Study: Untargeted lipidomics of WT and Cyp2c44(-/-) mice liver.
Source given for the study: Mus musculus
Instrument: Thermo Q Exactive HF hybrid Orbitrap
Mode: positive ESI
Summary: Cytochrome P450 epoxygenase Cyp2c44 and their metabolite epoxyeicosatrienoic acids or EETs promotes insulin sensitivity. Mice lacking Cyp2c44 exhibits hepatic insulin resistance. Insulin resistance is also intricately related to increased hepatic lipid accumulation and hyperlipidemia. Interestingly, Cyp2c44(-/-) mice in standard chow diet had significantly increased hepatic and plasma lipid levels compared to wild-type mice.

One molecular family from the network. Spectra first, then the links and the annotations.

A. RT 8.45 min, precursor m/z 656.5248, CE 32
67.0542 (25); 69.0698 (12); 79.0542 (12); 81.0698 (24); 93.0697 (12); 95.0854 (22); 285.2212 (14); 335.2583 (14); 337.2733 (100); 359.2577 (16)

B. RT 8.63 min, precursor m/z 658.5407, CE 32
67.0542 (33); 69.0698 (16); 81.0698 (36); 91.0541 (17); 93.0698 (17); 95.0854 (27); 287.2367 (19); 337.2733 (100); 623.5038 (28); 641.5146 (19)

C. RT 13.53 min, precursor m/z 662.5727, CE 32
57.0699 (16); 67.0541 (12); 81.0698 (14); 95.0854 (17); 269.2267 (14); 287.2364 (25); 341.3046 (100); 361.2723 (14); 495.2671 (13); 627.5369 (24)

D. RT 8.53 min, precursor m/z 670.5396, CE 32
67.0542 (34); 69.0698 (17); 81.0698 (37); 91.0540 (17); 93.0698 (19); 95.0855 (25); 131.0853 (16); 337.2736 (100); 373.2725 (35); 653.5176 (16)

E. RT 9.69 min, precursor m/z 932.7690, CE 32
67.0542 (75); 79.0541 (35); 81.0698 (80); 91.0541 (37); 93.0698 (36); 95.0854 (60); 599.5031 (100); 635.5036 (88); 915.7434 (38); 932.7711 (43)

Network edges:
E vs D: delta m/z 262.2293, +C18H30O
D vs A: delta m/z 14.0148, +CH2
B vs A: delta m/z 2.0159, +H2
C vs B: delta m/z 4.0320, +H4

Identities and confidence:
D: Likely formula C42H68O5 ([M+NH4]+, ion C42H72NO5+). Class: Glycerolipids.
E: Main product ions: 635.5036 C42H67O4+, 599.5031 C39H67O4+, 81.0698 C6H9+, 67.0542 C5H7+. Level 3: TG 57:9 | C60H98O6 | [M+NH4]+.
A: diacylglycerol; DG 18:2_20:5; C41H66O5; [M+NH4]+. Double-bond positions are not determined.
B: Fragments are those of a diacylglycerol. Mass fits DG 18:2_20:4, C41H68O5, as [M+NH4]+. Chain lengths come from the fragments; sn-positions and double-bond positions are open.
C: Assigned ions: 627.5369 C41H71O4+, 341.3046 C21H41O3+, 287.2364 C20H31O+, 95.0854 C7H11+. diacylglycerol; DG 18:0_20:4; C41H72O5; [M+NH4]+.
